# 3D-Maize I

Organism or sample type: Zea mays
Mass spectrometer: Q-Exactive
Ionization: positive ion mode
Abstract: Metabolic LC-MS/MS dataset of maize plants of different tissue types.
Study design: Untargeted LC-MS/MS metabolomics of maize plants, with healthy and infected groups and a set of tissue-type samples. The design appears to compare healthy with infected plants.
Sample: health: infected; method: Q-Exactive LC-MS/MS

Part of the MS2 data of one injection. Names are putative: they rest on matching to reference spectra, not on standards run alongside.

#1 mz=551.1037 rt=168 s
peaks = [(85.0290, 6, "C4H5O2+"), (97.0290, 5), (127.0408, 9), (163.0389, 14), (303.0020, 3), (303.0497, 100, "C15H11O7+"), (304.0533, 21)]
ID: Quercetin 3-O-malonylglucoside, C24H22O15, [M+H]+, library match (level 2). SMILES O=C(O)CC(=O)OCC1OC(Oc2c(-c3ccc(O)c(O)c3)oc3cc(O)cc(O)c3c2=O)C(O)C(O)C1O A positional isomer or stereoisomer could give the same spectrum. Class: Flavonoids.

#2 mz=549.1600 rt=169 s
peaks = [(85.0298, 10), (97.0299, 4), (127.0392, 8, "C6H7O3+"), (163.0390, 17, "C9H7O3+"), (207.0683, 6), (283.0594, 7, "C16H11O5+"), (303.0010, 4), (303.0180, 5), (303.0497, 100, "C15H11O7+"), (313.0754, 4), (337.0708, 12, "C19H13O6+"), (338.0799, 3), (349.0709, 7), (367.0808, 13, "C20H15O7+"), (379.0815, 5), (391.0798, 6), (393.1041, 4), (403.1039, 11, "C20H19O9+"), (409.0992, 7, "C15H21O13+"), (427.1095, 4), (495.1285, 8, "C26H23O10+ (3 H2O lost)"), (513.1396, 5, "C26H25O11+ (2 H2O lost)")]
ID: C26H29O13+; most likely C26H28O13 as [M+H]+. No structure assigned. Confidence 0.96.

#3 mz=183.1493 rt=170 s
peaks = [(83.0498, 4), (85.0653, 8, "C5H9O+ (C5H10N2 lost)"), (100.0761, 37, "C5H10NO+ (C5H9N lost)"), (113.9639, 12), (131.9742, 6), (156.1383, 100, "C9H18NO+ (HCN lost)"), (157.1418, 13), (183.1492, 14, "precursor")]
ID: C10H19N2O+; most likely C10H18N2O as [M+H]+. No structure assigned. Confidence 0.99.

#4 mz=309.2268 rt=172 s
peaks = [(81.0709, 6, "C6H9+"), (85.0298, 16), (87.0447, 21, "C4H7O2+"), (89.0607, 6, "C4H9O2+"), (103.0759, 53, "C5H11O2+"), (117.0913, 100, "C6H13O2+"), (123.1180, 10, "C9H15+"), (129.0921, 7, "C7H13O2+"), (137.0595, 32, "C8H9O2+"), (143.0958, 5), (147.0454, 6), (147.1036, 18), (157.0661, 5), (173.1193, 6), (175.0403, 6), (175.1354, 15), (189.0935, 17), (202.1093, 4), (219.0203, 5), (237.0310, 6), (245.0421, 5), (251.1082, 6)]
ID: C15H33O6+; most likely C15H32O6 as [M+H]+. No structure assigned. Class: Organooxygen compounds. Confidence 0.95.

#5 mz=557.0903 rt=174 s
peaks = [(109.0298, 2), (127.0404, 2), (157.8825, 2), (167.0340, 2, "C8H7O4+"), (178.8275, 2), (185.0439, 2), (227.0563, 10, "C10H11O6+"), (271.0430, 14, "C9H12NaO8+"), (308.0292, 23, "C15H9NaO6+•"), (309.0363, 45, "C15H10NaO6+"), (310.0447, 8, "C15H11NaO6+•"), (331.0871, 6), (339.9332, 2), (401.1429, 8), (471.0971, 10), (513.1003, 23, "C23H22NaO12+ (CO2 lost)"), (514.1133, 10), (557.0903, 100, "precursor")]
ID: C24H22NaO14+; most likely C24H22O14 as [M+Na]+. No structure assigned. Class: Flavonoids. Confidence 0.96.
Candidates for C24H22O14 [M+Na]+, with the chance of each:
0.49 UNII-Y21Y84KXUM, O=C(O)CC(=O)OCC1OC(Oc2c(-c3ccc(O)cc3)oc3cc(O)cc(O)c3c2=O)C(O)C(O)C1O
0.13 O=C(O)CC(=O)OC1C(O)C(CO)OC(Oc2c(-c3ccc(O)cc3)oc3cc(O)cc(O)c3c2=O)C1O
0.11 O=C(O)CC(=O)OC1C(CO)OC(Oc2c(-c3ccc(O)cc3)oc3cc(O)cc(O)c3c2=O)C(O)C1O
0.27 something else

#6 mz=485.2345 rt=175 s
peaks = [(82.9386, 1), (91.8628, 1), (94.1087, 1), (127.0402, 1, "C6H7O3+"), (132.0170, 1), (148.1690, 1), (163.0404, 1), (185.0433, 1, "C6H10NaO5+"), (219.1409, 1), (227.0554, 1, "C10H11O6+"), (244.7577, 1), (259.1681, 1, "C15H24NaO2+"), (271.0460, 4), (297.1946, 2), (399.2390, 4, "C21H35O7+ (CH3NaO3 lost)"), (403.0436, 1), (423.2414, 1), (441.2447, 15, "C21H38NaO8+ (CO2 lost)"), (442.2595, 4), (485.2358, 100, "precursor")]
ID: C22H38NaO10+; most likely C22H38O10 as [M+Na]+. No structure assigned. This ion alone may not settle the call. Confidence 0.91.

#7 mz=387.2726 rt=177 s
peaks = [(114.0930, 5), (155.0700, 14), (163.0390, 8), (173.0832, 4, "C9H9N4+"), (178.1206, 15, "C9H17NNaO+"), (205.1312, 100, "C10H18N2NaO+"), (206.1345, 11), (207.0646, 7), (217.1110, 4)]
ID: Ion formula C20H36N4NaO2+; adduct and structure open. Confidence 0.98.

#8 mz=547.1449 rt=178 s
peaks = [(295.0597, 36, "C17H11O5+"), (307.0600, 45, "C18H11O5+"), (325.0711, 47, "C18H13O6+"), (337.0710, 59, "C19H13O6+"), (349.0710, 53, "C20H13O6+"), (363.0873, 40, "C21H15O6+"), (365.0652, 26, "C20H13O7+"), (373.0708, 25), (379.0808, 60, "C21H15O7+"), (391.0813, 92), (392.0847, 36), (409.0925, 100, "C22H17O8+"), (410.0938, 27), (419.0834, 26, "C16H19O13+"), (449.0891, 26, "C24H17O9+ (C2H10O4 lost)"), (463.1115, 23), (481.1132, 75, "C25H21O10+ (CH6O3 lost)"), (482.1153, 23), (493.1129, 56, "C26H21O10+ (3 H2O lost)"), (511.1226, 65, "C26H23O11+ (2 H2O lost)"), (512.1254, 29), (529.1433, 23)]
ID: Ion formula C26H27O13+; adduct and structure open. Class: Flavonoids. Confidence 1.00.

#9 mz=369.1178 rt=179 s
peaks = [(81.0344, 4, "C5H5O+"), (85.0290, 4), (119.0494, 10, "C8H7O+"), (127.0407, 6), (147.0442, 13, "C9H7O2+"), (167.0705, 5, "C9H11O3+"), (175.0391, 51, "C10H7O3+"), (176.0450, 5), (193.0864, 4, "C11H13O3+"), (207.0379, 3), (207.0653, 100, "C11H11O4+"), (208.0686, 16), (351.1071, 6, "C17H19O8+ (H2O lost)")]
ID: Ion formula C17H21O9+; adduct and structure open. Class: Cinnamic acids and derivatives. Confidence 1.00.

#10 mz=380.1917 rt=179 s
peaks = [(81.0342, 15, "C5H5O+"), (85.0290, 100, "C4H5O2+"), (86.0324, 6), (87.0083, 36, "C3H3O3+"), (97.0289, 43, "C5H5O2+"), (97.0652, 5, "C6H9O+"), (97.1017, 27, "C7H13+"), (99.0446, 16, "C5H7O2+"), (105.0187, 97, "C3H5O4+"), (109.0288, 32, "C6H5O2+"), (125.0965, 6, "C8H13O+"), (127.0392, 94, "C6H7O3+"), (128.0426, 9), (145.0496, 36, "C6H9O4+"), (155.1069, 9, "C9H15O2+"), (159.0289, 19, "C6H7O5+"), (165.0912, 5, "C10H13O2+"), (205.1225, 5, "C13H17O2+"), (223.1329, 10, "C13H19O3+"), (231.0500, 26), (309.1331, 19, "C16H21O6+ (H9NO3 lost)"), (327.1497, 5)]
ID: C16H30NO9+; most likely C16H26O9 as [M+NH4]+. No structure assigned. Confidence 0.99.

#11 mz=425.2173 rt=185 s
peaks = [(81.0341, 36, "C5H5O+"), (81.0711, 4), (85.0291, 29, "C4H5O2+"), (95.0867, 3), (97.0300, 28), (99.0446, 14, "C5H7O2+"), (109.0300, 94), (110.0331, 4), (111.1180, 4, "C8H15+"), (114.0929, 4), (121.1025, 7), (127.0392, 100, "C6H7O3+"), (128.0435, 4), (139.1137, 8), (177.1649, 6, "C13H21+"), (195.1776, 16), (213.0393, 21, "C9H9O6+")]
ID: Ion formula C22H33O8+; adduct and structure open. This ion alone may not settle the call. Confidence 0.92.

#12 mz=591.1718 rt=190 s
peaks = [(85.0290, 38, "C4H5O2+"), (301.0697, 15), (313.0704, 100, "C17H13O6+"), (314.0739, 24), (325.0702, 16, "C18H13O6+"), (327.0862, 13, "C18H15O6+"), (337.0704, 13, "C19H13O6+"), (339.0858, 24, "C19H15O6+"), (341.0710, 11, "C11H17O12+"), (343.0810, 48, "C18H15O7+"), (353.1077, 16, "C13H21O11+"), (367.0811, 50, "C20H15O7+"), (381.0966, 35, "C21H17O7+"), (393.0960, 21, "C22H17O7+"), (409.0915, 65, "C22H17O8+"), (410.0947, 20), (411.1071, 38, "C22H19O8+"), (427.1025, 84, "C22H19O9+"), (428.1059, 26), (445.1132, 58, "C22H21O10+"), (446.1153, 16), (447.1284, 26, "C22H23O10+")]
ID: C28H31O14+; most likely C28H30O14 as [M+H]+. No structure assigned. Class: Flavonoids. Confidence 0.97.
Candidates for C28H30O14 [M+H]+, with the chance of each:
0.13 COc1cc(-c2cc(=O)c3c(O)c(C4OC(C)C(O)C(=O)C4OC4OC(C)C(O)C(O)C4O)c(O)cc3o2)ccc1O (in silico)
0.87 something else

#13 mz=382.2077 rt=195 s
peaks = [(81.0341, 13, "C5H5O+"), (85.0290, 88, "C4H5O2+"), (86.0324, 7), (87.0083, 29, "C3H3O3+"), (97.0289, 33, "C5H5O2+"), (99.0445, 14, "C5H7O2+"), (105.0187, 100, "C3H5O4+"), (106.0230, 4), (109.0287, 31, "C6H5O2+"), (117.0912, 15, "C6H13O2+"), (127.0392, 93, "C6H7O3+"), (128.0428, 7), (137.0615, 5), (145.0496, 35, "C6H9O4+"), (159.0288, 12, "C6H7O5+"), (175.1328, 7, "C9H19O3+"), (177.0546, 11, "C10H9O3+"), (178.0586, 7), (189.0422, 5), (231.0501, 30), (249.0603, 7), (291.1013, 6)]
ID: C16H32NO9+; most likely C16H28O9 as [M+NH4]+. No structure assigned. Class: Fatty Acyls. Confidence 0.98.

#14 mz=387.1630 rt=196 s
peaks = [(81.0714, 1), (95.0865, 1, "C7H11+"), (123.1181, 4, "C9H15+"), (137.0610, 4, "C8H9O2+"), (155.0706, 13, "C8H11O3+"), (163.0388, 13, "C9H7O3+"), (167.0718, 3), (173.0825, 4), (189.0930, 2), (202.1098, 2), (207.0672, 4), (215.0552, 4, "C9H11O6+"), (217.1104, 1), (219.1019, 8, "C13H15O3+"), (227.0548, 2), (301.1652, 2, "C15H25O6+ (CH3NaO3 lost)"), (313.0735, 4), (325.1662, 1), (339.0544, 3), (343.1725, 21, "C15H28NaO7+ (CO2 lost)"), (344.1808, 5), (387.1620, 100, "precursor")]
ID: C16H28NaO9+; most likely C16H28O9 as [M+Na]+. No structure assigned. This ion alone may not settle the call. Confidence 0.93.

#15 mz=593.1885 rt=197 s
peaks = [(85.0290, 45, "C4H5O2+"), (271.0645, 17), (283.0598, 60, "C16H11O5+"), (287.0549, 100, "C15H11O6+"), (295.0652, 14, "C10H15O10+"), (299.0552, 78, "C16H11O6+"), (311.0606, 17, "C10H15O11+"), (313.0704, 29, "C17H13O6+"), (323.0968, 41, "C12H19O10+"), (351.0862, 55, "C20H15O6+"), (367.0805, 20, "C20H15O7+"), (379.0815, 91), (380.0847, 31), (393.0990, 22), (395.0838, 21, "C14H19O13+"), (397.0922, 45, "C21H17O8+"), (411.1077, 39, "C22H19O8+"), (413.0852, 30), (415.1024, 28, "C21H19O9+"), (429.1255, 14, "C15H25O14+"), (431.1053, 18), (447.1377, 14)]
ID: C28H33O14+; most likely C28H32O14 as [M+H]+. No structure assigned. Confidence 0.95.

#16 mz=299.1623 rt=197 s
peaks = [(81.0712, 5), (83.0862, 28, "C6H11+"), (98.9847, 22, "H4O4P+"), (101.0965, 48, "C6H13O+"), (123.1184, 6), (125.0014, 6), (143.0104, 16, "C2H8O5P+"), (199.0731, 100, "C6H16O5P+"), (200.0792, 7), (299.1624, 36, "precursor")]
ID: Formula C12H27O6P, ion [M+H]+. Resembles Bis(2-butoxyethyl) hydrogen phosphate (CCCCOCCOP(=O)(O)OCCOCCCC) but not peak for peak; possibly an isomer.

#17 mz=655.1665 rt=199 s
peaks = [(81.0347, 4), (119.0495, 9, "C8H7O+"), (147.0441, 11, "C9H7O2+"), (175.0391, 40, "C10H7O3+"), (176.0451, 6), (207.0653, 100, "C11H11O4+"), (208.0685, 14), (287.0552, 22, "C15H11O6+"), (351.1146, 6), (495.1385, 4)]
ID: C32H31O15+; most likely C32H30O15 as [M+H]+. No structure assigned. Class: Flavonoids. Confidence 0.98.
Candidates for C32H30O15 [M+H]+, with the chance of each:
0.14 COc1cc(C=CC(=O)OCC2OC(Oc3cc(O)c4c(=O)cc(-c5ccc(O)c(O)c5)oc4c3)C(O)C(O)C2O)cc(OC)c1O (in silico)
0.05 COc1cc(C=CC(=O)OC2C(CO)OC(Oc3cc4c(O)cc(=O)cc-4oc3-c3ccc(O)c(O)c3)C(O)C2O)cc(OC)c1O
0.05 COc1cc(C=CC(=O)OCC2OC(Oc3cc4c(=O)cc(O)cc-4oc3-c3ccc(O)c(O)c3)C(O)C(O)C2O)cc(OC)c1O (in silico)
0.03 COc1cc(C=CC(=O)OCC2OC(Oc3cc4oc(-c5ccc(O)cc5)cc(=O)c4c(O)c3O)C(O)C(O)C2O)cc(OC)c1O (in silico)
0.73 something else

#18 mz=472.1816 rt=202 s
peaks = [(81.0350, 16), (85.0291, 71, "C4H5O2+"), (87.0089, 20), (89.0609, 9, "C4H9O2+"), (97.0289, 58, "C5H5O2+"), (99.0453, 9, "C5H7O2+"), (105.0187, 55, "C3H5O4+"), (105.0349, 9), (107.0868, 4), (109.0288, 29, "C6H5O2+"), (123.1185, 7), (127.0392, 100, "C6H7O3+"), (128.0436, 5), (133.0872, 5, "C6H13O3+"), (145.0496, 49, "C6H9O4+"), (159.0311, 18, "C9H5NO2+•"), (210.1439, 4), (213.0406, 7, "C9H9O6+"), (231.0535, 22, "C12H9NO4+•"), (447.3553, 5)]
ID: Ion formula C21H30NO11+; adduct and structure open. Confidence 0.99.

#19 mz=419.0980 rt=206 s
peaks = [(81.0705, 8, "C6H9+"), (137.1343, 4), (161.0607, 2, "C10H9O2+"), (255.0651, 12, "C15H11O4+"), (256.0730, 12, "C15H12O4+•"), (284.0396, 3), (284.0678, 61, "C16H12O5+•"), (285.0712, 13), (291.1053, 3), (299.0244, 3), (299.0550, 55, "C16H11O6+"), (300.0585, 12), (311.0541, 8), (312.0623, 24, "C17H12O6+•"), (313.0719, 5, "C17H13O6+"), (315.0509, 8, "C16H11O7+"), (329.0655, 25, "C17H13O7+ (C3H6O3 lost)"), (330.0724, 26), (331.0803, 40), (332.0842, 9), (419.0968, 100, "precursor")]
ID: Ion formula C20H19O10+; adduct and structure open. Confidence 0.95.

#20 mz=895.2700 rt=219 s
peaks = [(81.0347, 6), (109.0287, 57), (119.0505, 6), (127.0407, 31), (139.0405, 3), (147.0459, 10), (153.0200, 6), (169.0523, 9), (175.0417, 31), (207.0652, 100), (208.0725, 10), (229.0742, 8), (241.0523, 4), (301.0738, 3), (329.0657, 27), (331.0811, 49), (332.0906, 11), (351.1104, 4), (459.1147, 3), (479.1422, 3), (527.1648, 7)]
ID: No annotation.

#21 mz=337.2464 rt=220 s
peaks = [(81.0711, 7, "C6H9+"), (87.0454, 7), (91.0557, 26), (95.0868, 4), (109.1023, 5, "C8H13+"), (110.0362, 4), (123.1179, 8, "C9H15+"), (126.0530, 46, "C4H9NNaO2+"), (156.1045, 4), (177.0568, 21), (180.1910, 5), (202.1109, 7), (212.2009, 37, "C13H26NO+"), (234.1828, 37, "C13H25NNaO+"), (235.1903, 7), (279.2408, 57, "C15H32N2NaO+ (C2H2O2 lost)"), (280.2464, 7), (300.9894, 4), (337.2461, 100, "precursor")]
ID: Ion formula C17H34N2NaO3+; adduct and structure open. This ion alone may not settle the call. Confidence 0.97.

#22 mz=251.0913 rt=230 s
peaks = [(117.0339, 5, "C8H5O+"), (145.0283, 44, "C9H5O2+"), (146.0321, 6), (177.0546, 100, "C10H9O3+ (C3H6O2 lost)"), (178.0606, 14), (251.0912, 70, "precursor")]
ID: Ion formula C13H15O5+; adduct and structure open. Class: Cinnamic acids and derivatives. Confidence 1.00.
Candidates, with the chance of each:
0.17 COc1cc(C=CC(=O)OCC2CO2)ccc1O as [M+H]+
0.16 1-feruloyl-glycerol, COc1cc(C=CC(=O)OCC(O)CO)ccc1O as [M+H-H2O]+
0.67 something else

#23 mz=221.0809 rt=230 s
peaks = [(90.9771, 8), (119.0494, 9, "C8H7O+"), (147.0440, 100, "C9H7O2+ (C3H6O2 lost)"), (148.0473, 12), (165.0542, 4), (221.0808, 45, "precursor")]
ID: Ion formula C12H13O4+; adduct and structure open. Confidence 1.00.

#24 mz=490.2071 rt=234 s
peaks = [(145.0285, 19, "C9H5O2+"), (177.0547, 100, "C10H9O3+"), (178.0607, 13), (251.0952, 5)]
ID: Ion formula C25H32NO9+; adduct and structure open. Confidence 0.97.

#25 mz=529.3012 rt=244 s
peaks = [(81.0713, 7), (93.0713, 7), (95.0870, 6), (105.0702, 11, "C8H9+"), (107.0872, 7), (109.1027, 6), (119.0872, 7), (121.1027, 7), (131.0859, 9, "C10H11+"), (133.1014, 15, "C10H13+"), (145.1032, 10), (147.1188, 9), (151.1141, 6), (159.1191, 9), (163.1135, 5), (173.1352, 8), (257.1942, 14), (275.2003, 98, "C18H27O2+"), (276.2089, 21, "C18H28O2+•"), (293.2112, 15, "C18H29O3+"), (349.2371, 100, "C21H33O4+"), (350.2408, 38)]
ID: Ion formula C27H45O10+; adduct and structure open. This ion alone may not settle the call. Confidence 0.95.
